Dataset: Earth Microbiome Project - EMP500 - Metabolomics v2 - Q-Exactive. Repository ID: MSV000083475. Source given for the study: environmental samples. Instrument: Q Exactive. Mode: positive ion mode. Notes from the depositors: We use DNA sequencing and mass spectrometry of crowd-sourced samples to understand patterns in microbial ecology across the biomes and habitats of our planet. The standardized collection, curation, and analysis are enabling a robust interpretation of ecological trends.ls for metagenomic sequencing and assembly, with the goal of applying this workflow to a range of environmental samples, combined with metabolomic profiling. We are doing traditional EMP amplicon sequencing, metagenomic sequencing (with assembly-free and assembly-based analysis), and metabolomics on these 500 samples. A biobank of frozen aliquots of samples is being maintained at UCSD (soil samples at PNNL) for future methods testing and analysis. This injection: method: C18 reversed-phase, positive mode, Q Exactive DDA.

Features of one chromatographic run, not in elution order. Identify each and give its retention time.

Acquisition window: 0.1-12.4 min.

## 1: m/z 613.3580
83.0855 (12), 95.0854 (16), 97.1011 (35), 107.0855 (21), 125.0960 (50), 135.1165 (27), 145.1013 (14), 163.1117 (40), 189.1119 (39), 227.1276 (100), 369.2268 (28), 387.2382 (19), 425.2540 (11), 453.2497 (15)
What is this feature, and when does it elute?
Ion formula C32H53O11+; adduct and structure open. Estimated probability 0.96. Retention 5.9 min.
Annotated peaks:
  m/z 425.2540 C23H37O7+
  m/z 387.2382 C20H35O7+
  m/z 369.2268 C20H33O6+
  m/z 227.1276 C12H19O4+
  m/z 189.1119 C9H17O4+
  m/z 163.1117 C11H15O+
  m/z 135.1165 C10H15+
  m/z 125.0960 C8H13O+
  m/z 107.0855 C8H11+
  m/z 97.1011 C7H13+
  m/z 95.0854 C7H11+
  m/z 83.0855 C6H11+

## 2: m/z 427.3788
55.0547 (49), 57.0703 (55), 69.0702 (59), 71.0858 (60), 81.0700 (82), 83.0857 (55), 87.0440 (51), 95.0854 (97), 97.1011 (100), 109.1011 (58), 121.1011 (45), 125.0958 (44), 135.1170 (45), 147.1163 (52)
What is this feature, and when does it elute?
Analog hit: MG 24:1 | [M+H]+ | delta -14.0157 | -CH2. 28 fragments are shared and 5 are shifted. That gives C26H50O4 ([M+H]+). Suggests one CH2 fewer (demethylated form or lower homolog). Treat the relationship as a lead only. Retention 7.9 min.
Annotated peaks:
  m/z 147.1163 C11H15+
  m/z 135.1170 C10H15+
  m/z 125.0958 C8H13O+
  m/z 109.1011 C8H13+
  m/z 97.1011 C7H13+
  m/z 95.0854 C7H11+
  m/z 83.0857 C6H11+
  m/z 81.0700 C6H9+
  m/z 71.0858 C5H11+
  m/z 69.0702 C5H9+
  m/z 57.0703 C4H9+
  m/z 55.0547 C4H7+

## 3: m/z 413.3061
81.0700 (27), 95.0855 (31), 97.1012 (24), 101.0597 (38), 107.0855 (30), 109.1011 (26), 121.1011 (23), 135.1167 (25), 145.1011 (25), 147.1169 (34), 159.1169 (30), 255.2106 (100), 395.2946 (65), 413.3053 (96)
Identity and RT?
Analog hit: Tigogenin | CC1CCC2(OC1)OC1CC3C4CCC5CC(O)CCC5(C)C4CCC3(C)C1C2C | [M+H-H2O]+ | delta +13.9793 | +O -H2. (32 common, 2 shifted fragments) That gives C27H41O3+. The scaffold is a hypothesis. Retention 5.6 min.
Annotated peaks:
  m/z 413.3053 C27H41O3+ precursor
  m/z 395.2946 C27H39O2+
  m/z 255.2106 C19H27+
  m/z 159.1169 C12H15+
  m/z 147.1169 C11H15+
  m/z 135.1167 C10H15+
  m/z 109.1011 C8H13+
  m/z 107.0855 C8H11+
  m/z 95.0855 C7H11+
  m/z 81.0700 C6H9+

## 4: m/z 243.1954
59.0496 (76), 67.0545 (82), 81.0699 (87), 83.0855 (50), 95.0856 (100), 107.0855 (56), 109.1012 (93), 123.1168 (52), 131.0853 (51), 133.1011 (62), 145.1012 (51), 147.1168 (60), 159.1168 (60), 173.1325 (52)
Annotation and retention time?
C14H27O3+; most likely C14H26O3 as [M+H]+. No structure assigned. Estimated probability 0.82. Retention 5.5 min.
Annotated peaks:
  m/z 173.1325 C13H17+
  m/z 159.1168 C12H15+
  m/z 147.1168 C11H15+
  m/z 131.0853 C10H11+
  m/z 123.1168 C9H15+
  m/z 109.1012 C8H13+
  m/z 107.0855 C8H11+
  m/z 95.0856 C7H11+
  m/z 83.0855 C6H11+
  m/z 81.0699 C6H9+
  m/z 67.0545 C5H7+
  m/z 59.0496 C3H7O+

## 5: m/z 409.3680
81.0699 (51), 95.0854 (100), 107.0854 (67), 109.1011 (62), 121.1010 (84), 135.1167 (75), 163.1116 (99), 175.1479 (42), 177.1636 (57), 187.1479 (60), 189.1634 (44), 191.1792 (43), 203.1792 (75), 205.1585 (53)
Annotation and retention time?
Tentative composition C26H49O3+. Estimated probability 0.81. Retention 7.9 min.
Annotated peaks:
  m/z 205.1585 C14H21O+
  m/z 203.1792 C15H23+
  m/z 191.1792 C14H23+
  m/z 189.1634 C14H21+
  m/z 187.1479 C14H19+
  m/z 177.1636 C13H21+
  m/z 175.1479 C13H19+
  m/z 163.1116 C11H15O+
  m/z 135.1167 C10H15+
  m/z 109.1011 C8H13+
  m/z 107.0854 C8H11+
  m/z 95.0854 C7H11+
  m/z 81.0699 C6H9+

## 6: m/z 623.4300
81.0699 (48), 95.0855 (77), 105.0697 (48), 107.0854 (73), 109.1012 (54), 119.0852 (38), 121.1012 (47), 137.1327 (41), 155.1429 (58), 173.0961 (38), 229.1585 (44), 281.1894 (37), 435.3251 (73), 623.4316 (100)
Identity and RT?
Ion formula C39H59O6+; adduct and structure open. Estimated probability 0.96. Retention 7.3 min.
Annotated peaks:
  m/z 623.4316 C39H59O6+ precursor
  m/z 435.3251 C30H43O2+
  m/z 281.1894 C20H25O+
  m/z 229.1585 C16H21O+
  m/z 173.0961 C12H13O+
  m/z 155.1429 C10H19O+
  m/z 137.1327 C10H17+
  m/z 119.0852 C9H11+
  m/z 109.1012 C8H13+
  m/z 107.0854 C8H11+
  m/z 105.0697 C8H9+
  m/z 95.0855 C7H11+
  m/z 81.0699 C6H9+

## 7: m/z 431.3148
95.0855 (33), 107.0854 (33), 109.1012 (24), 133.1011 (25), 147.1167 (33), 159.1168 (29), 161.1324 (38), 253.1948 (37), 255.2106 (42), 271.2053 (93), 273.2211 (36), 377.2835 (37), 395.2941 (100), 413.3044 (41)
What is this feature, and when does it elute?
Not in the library, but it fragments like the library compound (CC(CCC(=O)O)C1CCC2C3C(=O)CC4CC(=O)CCC4(C)C3CCC12C) offset by +42.0470 = +C3H6. (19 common, 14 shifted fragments) That gives C27H42O4 ([M+H]+). Treat the relationship as a lead only. Retention 6.6 min.
Annotated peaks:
  m/z 413.3044 C27H41O3+
  m/z 395.2941 C27H39O2+
  m/z 377.2835 C27H37O+
  m/z 271.2053 C19H27O+
  m/z 255.2106 C19H27+
  m/z 253.1948 C19H25+
  m/z 161.1324 C12H17+
  m/z 159.1168 C12H15+
  m/z 147.1167 C11H15+
  m/z 109.1012 C8H13+
  m/z 107.0854 C8H11+
  m/z 95.0855 C7H11+

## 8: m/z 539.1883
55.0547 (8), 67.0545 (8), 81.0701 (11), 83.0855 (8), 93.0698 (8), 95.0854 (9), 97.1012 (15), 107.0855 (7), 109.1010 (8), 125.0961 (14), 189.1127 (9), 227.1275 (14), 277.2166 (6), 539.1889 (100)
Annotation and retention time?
C27H32NaO10+; most likely C27H32O10 as [M+Na]+. No structure assigned. Another ion of the same compound would help confirm this. Estimated probability 0.91. Retention 6.3 min.
Annotated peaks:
  m/z 539.1889 C27H32NaO10+ precursor
  m/z 227.1275 C12H19O4+
  m/z 189.1127 C9H17O4+
  m/z 125.0961 C8H13O+
  m/z 109.1010 C8H13+
  m/z 107.0855 C8H11+
  m/z 97.1012 C7H13+
  m/z 95.0854 C7H11+
  m/z 93.0698 C7H9+
  m/z 83.0855 C6H11+
  m/z 81.0701 C6H9+
  m/z 67.0545 C5H7+
  m/z 55.0547 C4H7+

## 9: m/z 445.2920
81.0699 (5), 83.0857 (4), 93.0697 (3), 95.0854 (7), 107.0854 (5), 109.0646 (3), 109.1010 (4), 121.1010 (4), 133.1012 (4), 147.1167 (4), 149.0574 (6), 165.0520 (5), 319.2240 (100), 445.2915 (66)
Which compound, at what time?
Ion formula C25H42NaO5+; adduct and structure open. Another ion of the same compound would help confirm this. Estimated probability 0.93. Retention 7.6 min.
Annotated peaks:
  m/z 445.2915 C25H42NaO5+ precursor
  m/z 319.2240 C18H32NaO3+
  m/z 165.0520 C7H10NaO3+
  m/z 149.0574 C7H10NaO2+
  m/z 107.0854 C8H11+
  m/z 95.0854 C7H11+
  m/z 81.0699 C6H9+

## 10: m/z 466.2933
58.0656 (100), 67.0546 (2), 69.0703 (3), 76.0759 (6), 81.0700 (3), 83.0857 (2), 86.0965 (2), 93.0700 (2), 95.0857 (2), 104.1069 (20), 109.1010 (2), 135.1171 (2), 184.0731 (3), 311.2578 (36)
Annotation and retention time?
C22H45NO7P+; most likely C22H44NO7P as [M+H]+. No structure assigned. Estimated probability 0.96. Retention 5.9 min.
Chance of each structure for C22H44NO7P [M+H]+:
  CCCCCCC=CCCCCCCCC(=O)OCC(O)COP(=O)(O)OCCNC (in silico), p=21%
  other, p=79%
Annotated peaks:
  m/z 311.2578 C19H35O3+
  m/z 104.1069 C5H14NO+
  m/z 76.0759 C3H10NO+
  m/z 58.0656 C3H8N+

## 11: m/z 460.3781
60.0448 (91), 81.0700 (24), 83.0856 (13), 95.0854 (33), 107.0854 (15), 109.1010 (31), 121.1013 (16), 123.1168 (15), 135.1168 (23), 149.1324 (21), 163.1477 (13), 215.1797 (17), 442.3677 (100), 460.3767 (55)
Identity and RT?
C29H50NO3+; most likely C29H49NO3 as [M+H]+. No structure assigned. Estimated probability 0.84. Retention 7.6 min.
Chance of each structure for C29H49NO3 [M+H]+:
  CC(=O)NC1CCC2(C)C(CCC3C2CCC2(C)C(C(C)CCCC(C)C(=O)O)CCC32)C1 (in silico), p=19%
  other, p=81%
Annotated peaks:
  m/z 460.3767 C29H50NO3+ precursor
  m/z 442.3677 C29H48NO2+
  m/z 215.1797 C16H23+
  m/z 163.1477 C12H19+
  m/z 149.1324 C11H17+
  m/z 135.1168 C10H15+
  m/z 123.1168 C9H15+
  m/z 109.1010 C8H13+
  m/z 107.0854 C8H11+
  m/z 95.0854 C7H11+
  m/z 83.0856 C6H11+
  m/z 81.0700 C6H9+
  m/z 60.0448 C2H6NO+

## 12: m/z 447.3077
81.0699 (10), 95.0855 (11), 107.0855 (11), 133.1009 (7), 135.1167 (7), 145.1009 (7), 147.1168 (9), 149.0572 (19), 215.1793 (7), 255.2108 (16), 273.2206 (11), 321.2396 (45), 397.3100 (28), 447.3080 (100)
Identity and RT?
Ion formula C25H44NaO5+; adduct and structure open. Another ion of the same compound would help confirm this. Estimated probability 0.91. Retention 7.5 min.
Annotated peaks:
  m/z 447.3080 C25H44NaO5+ precursor
  m/z 321.2396 C18H34NaO3+
  m/z 273.2206 C19H29O+
  m/z 215.1793 C16H23+
  m/z 149.0572 C7H10NaO2+
  m/z 147.1168 C11H15+
  m/z 135.1167 C10H15+
  m/z 107.0855 C8H11+
  m/z 95.0855 C7H11+
  m/z 81.0699 C6H9+

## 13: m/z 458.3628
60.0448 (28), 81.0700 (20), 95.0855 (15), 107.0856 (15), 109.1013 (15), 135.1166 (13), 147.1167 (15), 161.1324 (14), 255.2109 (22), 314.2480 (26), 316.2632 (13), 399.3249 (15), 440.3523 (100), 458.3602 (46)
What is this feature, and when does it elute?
Ion formula C29H48NO3+; adduct and structure open. Estimated probability 1.00. Retention 7.4 min.
Annotated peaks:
  m/z 458.3602 C29H48NO3+ precursor
  m/z 440.3523 C29H46NO2+
  m/z 399.3249 C27H43O2+
  m/z 316.2632 C21H34NO+
  m/z 314.2480 C21H32NO+
  m/z 255.2109 C19H27+
  m/z 161.1324 C12H17+
  m/z 147.1167 C11H15+
  m/z 135.1166 C10H15+
  m/z 109.1013 C8H13+
  m/z 107.0856 C8H11+
  m/z 95.0855 C7H11+
  m/z 81.0700 C6H9+
  m/z 60.0448 C2H6NO+

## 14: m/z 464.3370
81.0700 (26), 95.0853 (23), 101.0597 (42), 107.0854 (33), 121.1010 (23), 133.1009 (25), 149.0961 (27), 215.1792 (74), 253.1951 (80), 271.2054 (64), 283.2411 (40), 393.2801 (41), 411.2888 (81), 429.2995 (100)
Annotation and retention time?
C27H46NO5+; most likely C27H42O5 as [M+NH4]+. No structure assigned. Estimated probability 0.99. Retention 5.5 min.
Annotated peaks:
  m/z 429.2995 C27H41O4+
  m/z 411.2888 C27H39O3+
  m/z 283.2411 C21H31+
  m/z 271.2054 C19H27O+
  m/z 253.1951 C19H25+
  m/z 215.1792 C16H23+
  m/z 149.0961 C10H13O+
  m/z 107.0854 C8H11+
  m/z 101.0597 C5H9O2+
  m/z 95.0853 C7H11+
  m/z 81.0700 C6H9+

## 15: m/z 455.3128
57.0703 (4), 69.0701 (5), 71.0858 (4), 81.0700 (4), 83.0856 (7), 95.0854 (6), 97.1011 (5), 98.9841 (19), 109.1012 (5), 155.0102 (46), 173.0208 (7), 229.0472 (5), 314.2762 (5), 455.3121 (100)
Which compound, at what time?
Ion formula C27H44NaO4+; adduct and structure open. Another ion of the same compound would help confirm this. Estimated probability 0.97. Retention 6.2 min.
Annotated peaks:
  m/z 455.3121 C27H44NaO4+ precursor
  m/z 229.0472 C11H10NaO4+
  m/z 173.0208 C8H6NaO3+
  m/z 109.1012 C8H13+
  m/z 97.1011 C7H13+
  m/z 95.0854 C7H11+
  m/z 83.0856 C6H11+
  m/z 81.0700 C6H9+
  m/z 71.0858 C5H11+
  m/z 69.0701 C5H9+
  m/z 57.0703 C4H9+

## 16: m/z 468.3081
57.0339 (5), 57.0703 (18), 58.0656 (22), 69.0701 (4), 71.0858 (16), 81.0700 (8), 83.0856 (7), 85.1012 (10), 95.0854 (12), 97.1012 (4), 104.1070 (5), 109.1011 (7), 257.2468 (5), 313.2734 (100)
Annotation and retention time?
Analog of LPE 16:0; mass difference +14.0157, +CH2. 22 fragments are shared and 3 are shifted. That gives C22H46NO7P ([M+H]+). The scaffold is a hypothesis. Retention 6.2 min.
Annotated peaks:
  m/z 313.2734 C19H37O3+
  m/z 257.2468 C16H33O2+
  m/z 109.1011 C8H13+
  m/z 97.1012 C7H13+
  m/z 95.0854 C7H11+
  m/z 85.1012 C6H13+
  m/z 83.0856 C6H11+
  m/z 81.0700 C6H9+
  m/z 71.0858 C5H11+
  m/z 69.0701 C5H9+
  m/z 57.0703 C4H9+
  m/z 57.0339 C3H5O+

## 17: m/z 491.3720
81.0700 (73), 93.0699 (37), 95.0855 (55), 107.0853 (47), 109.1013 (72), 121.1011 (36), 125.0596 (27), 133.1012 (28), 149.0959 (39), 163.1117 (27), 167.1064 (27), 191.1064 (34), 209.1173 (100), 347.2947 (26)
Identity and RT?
Ion formula C30H51O5+; adduct and structure open. Estimated probability 1.00. Retention 7.6 min.
Annotated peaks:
  m/z 347.2947 C23H39O2+
  m/z 209.1173 C12H17O3+
  m/z 191.1064 C12H15O2+
  m/z 167.1064 C10H15O2+
  m/z 163.1117 C11H15O+
  m/z 149.0959 C10H13O+
  m/z 125.0596 C7H9O2+
  m/z 109.1013 C8H13+
  m/z 107.0853 C8H11+
  m/z 95.0855 C7H11+
  m/z 93.0699 C7H9+
  m/z 81.0700 C6H9+

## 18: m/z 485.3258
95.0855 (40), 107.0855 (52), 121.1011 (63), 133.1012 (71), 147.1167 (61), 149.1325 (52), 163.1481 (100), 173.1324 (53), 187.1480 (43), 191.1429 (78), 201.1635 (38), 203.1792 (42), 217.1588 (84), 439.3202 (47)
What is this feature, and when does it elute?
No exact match. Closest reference: arjunic acid, CC1(C)CCC2(C(=O)O)CCC3(C)C(=CCC4C5(C)CC(O)C(O)C(C)(C)C5CCC43C)C2C1O ([M+H-H2O]+ 471.3469), shifted by +13.9793 (+O -H2). 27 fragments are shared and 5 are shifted. Ion formula C30H45O5+. Treat the relationship as a lead only. Retention 5.7 min.
Annotated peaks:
  m/z 439.3202 C29H43O3+
  m/z 217.1588 C15H21O+
  m/z 203.1792 C15H23+
  m/z 201.1635 C15H21+
  m/z 191.1429 C13H19O+
  m/z 187.1480 C14H19+
  m/z 173.1324 C13H17+
  m/z 163.1481 C12H19+
  m/z 149.1325 C11H17+
  m/z 147.1167 C11H15+
  m/z 107.0855 C8H11+
  m/z 95.0855 C7H11+

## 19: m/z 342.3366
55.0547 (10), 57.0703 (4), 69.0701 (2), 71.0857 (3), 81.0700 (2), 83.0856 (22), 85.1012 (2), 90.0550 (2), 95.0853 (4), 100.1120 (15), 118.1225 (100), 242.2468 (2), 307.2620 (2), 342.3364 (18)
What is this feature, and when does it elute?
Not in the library, but it fragments like Pentadecanoyl Ethanolamide (CCCCCCCCCCCCCCC(=O)NCCO) offset by +56.0626 = +C4H8. (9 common, 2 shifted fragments) So [M+H]+ of C21H43NO2. Likely change: C4H8 more (longer chain). Treat the relationship as a lead only. Retention 7.8 min.
Annotated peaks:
  m/z 342.3364 C21H44NO2+ precursor
  m/z 118.1225 C6H16NO+
  m/z 95.0853 C7H11+
  m/z 85.1012 C6H13+
  m/z 83.0856 C6H11+
  m/z 81.0700 C6H9+
  m/z 71.0857 C5H11+
  m/z 69.0701 C5H9+
  m/z 57.0703 C4H9+
  m/z 55.0547 C4H7+

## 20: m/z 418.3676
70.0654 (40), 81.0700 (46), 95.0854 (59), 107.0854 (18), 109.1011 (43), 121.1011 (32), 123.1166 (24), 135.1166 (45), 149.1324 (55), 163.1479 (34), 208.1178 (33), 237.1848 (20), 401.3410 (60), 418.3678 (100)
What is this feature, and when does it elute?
Ion formula C27H48NO2+; adduct and structure open. Class: Steroids and steroid derivatives. Estimated probability 1.00. Retention 6.0 min.
Annotated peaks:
  m/z 418.3678 C27H48NO2+ precursor
  m/z 401.3410 C27H45O2+
  m/z 237.1848 C15H25O2+
  m/z 163.1479 C12H19+
  m/z 149.1324 C11H17+
  m/z 135.1166 C10H15+
  m/z 123.1166 C9H15+
  m/z 109.1011 C8H13+
  m/z 107.0854 C8H11+
  m/z 95.0854 C7H11+
  m/z 81.0700 C6H9+
  m/z 70.0654 C4H8N+

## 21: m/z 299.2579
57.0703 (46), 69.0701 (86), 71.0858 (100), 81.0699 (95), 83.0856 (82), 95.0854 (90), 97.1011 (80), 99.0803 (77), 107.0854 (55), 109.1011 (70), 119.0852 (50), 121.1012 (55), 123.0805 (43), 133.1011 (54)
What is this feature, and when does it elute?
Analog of FA 18:2;O; mass difference +2.0157, +H2. (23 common, 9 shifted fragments) That gives C18H34O3 ([M+H]+). The scaffold is a hypothesis. Retention 5.4 min.
Annotated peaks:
  m/z 119.0852 C9H11+
  m/z 109.1011 C8H13+
  m/z 107.0854 C8H11+
  m/z 99.0803 C6H11O+
  m/z 97.1011 C7H13+
  m/z 95.0854 C7H11+
  m/z 83.0856 C6H11+
  m/z 81.0699 C6H9+
  m/z 71.0858 C5H11+
  m/z 69.0701 C5H9+
  m/z 57.0703 C4H9+

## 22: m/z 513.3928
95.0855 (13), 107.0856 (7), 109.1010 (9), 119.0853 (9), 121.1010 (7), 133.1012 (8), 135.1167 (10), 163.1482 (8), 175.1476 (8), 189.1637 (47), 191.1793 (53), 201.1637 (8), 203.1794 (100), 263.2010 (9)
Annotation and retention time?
Ion formula C33H53O4+; adduct and structure open. Estimated probability 1.00. Retention 8.7 min.
Annotated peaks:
  m/z 263.2010 C17H27O2+
  m/z 203.1794 C15H23+
  m/z 201.1637 C15H21+
  m/z 191.1793 C14H23+
  m/z 189.1637 C14H21+
  m/z 175.1476 C13H19+
  m/z 163.1482 C12H19+
  m/z 135.1167 C10H15+
  m/z 119.0853 C9H11+
  m/z 109.1010 C8H13+
  m/z 107.0856 C8H11+
  m/z 95.0855 C7H11+

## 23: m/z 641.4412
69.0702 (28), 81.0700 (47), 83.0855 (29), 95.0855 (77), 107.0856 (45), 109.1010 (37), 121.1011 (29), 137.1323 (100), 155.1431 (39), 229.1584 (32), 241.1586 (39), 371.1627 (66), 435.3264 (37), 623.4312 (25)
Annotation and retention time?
Ion formula C39H61O7+; adduct and structure open. Another ion of the same compound would help confirm this. Estimated probability 0.91. Retention 6.4 min.
Annotated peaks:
  m/z 623.4312 C39H59O6+
  m/z 435.3264 C30H43O2+
  m/z 241.1586 C17H21O+
  m/z 229.1584 C16H21O+
  m/z 155.1431 C10H19O+
  m/z 137.1323 C10H17+
  m/z 109.1010 C8H13+
  m/z 107.0856 C8H11+
  m/z 95.0855 C7H11+
  m/z 83.0855 C6H11+
  m/z 81.0700 C6H9+
  m/z 69.0702 C5H9+

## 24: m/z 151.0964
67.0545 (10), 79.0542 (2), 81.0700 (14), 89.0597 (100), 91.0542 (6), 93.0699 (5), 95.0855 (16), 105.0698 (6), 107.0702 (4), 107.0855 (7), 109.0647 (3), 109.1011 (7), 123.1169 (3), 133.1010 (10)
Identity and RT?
C6H15O4+; most likely C6H14O4 as [M+H]+. No structure assigned. Class: Organooxygen compounds. Estimated probability 0.99. Retention 7.3 min.
Chance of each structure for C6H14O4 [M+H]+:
  Triethylene glycol, OCCOCCOCCO, p=56%
  other, p=44%
Annotated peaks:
  m/z 89.0597 C4H9O2+
  m/z 67.0545 C5H7+

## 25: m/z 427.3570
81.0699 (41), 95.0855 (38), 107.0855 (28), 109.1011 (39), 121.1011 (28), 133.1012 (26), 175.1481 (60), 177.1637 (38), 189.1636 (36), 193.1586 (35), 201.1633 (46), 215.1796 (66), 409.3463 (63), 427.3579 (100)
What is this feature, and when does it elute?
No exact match. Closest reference: 24-oxocholesterol (LMST01010133), CC(C)C(=O)CCC(C)C1CCC2C3CC=C4CC(O)CCC4(C)C3CCC12C ([M+H-H2O]+ 383.3308), shifted by +44.0262 (+C2H4O). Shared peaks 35, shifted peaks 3. Ion formula C29H47O2+. The link is tentative. Retention 8.4 min.
Annotated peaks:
  m/z 427.3579 C29H47O2+ precursor
  m/z 409.3463 C29H45O+
  m/z 215.1796 C16H23+
  m/z 201.1633 C15H21+
  m/z 193.1586 C13H21O+
  m/z 189.1636 C14H21+
  m/z 177.1637 C13H21+
  m/z 175.1481 C13H19+
  m/z 109.1011 C8H13+
  m/z 107.0855 C8H11+
  m/z 95.0855 C7H11+
  m/z 81.0699 C6H9+

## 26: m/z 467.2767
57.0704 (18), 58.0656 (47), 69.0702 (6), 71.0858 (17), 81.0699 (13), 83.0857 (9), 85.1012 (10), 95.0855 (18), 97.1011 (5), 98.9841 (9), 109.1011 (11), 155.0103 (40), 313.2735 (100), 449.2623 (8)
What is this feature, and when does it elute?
Ion formula C27H40NaO5+; adduct and structure open. Another ion of the same compound would help confirm this. Estimated probability 0.94. Retention 6.3 min.
Annotated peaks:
  m/z 313.2735 C19H37O3+
  m/z 109.1011 C8H13+
  m/z 97.1011 C7H13+
  m/z 95.0855 C7H11+
  m/z 85.1012 C6H13+
  m/z 83.0857 C6H11+
  m/z 81.0699 C6H9+
  m/z 71.0858 C5H11+
  m/z 69.0702 C5H9+
  m/z 57.0704 C4H9+
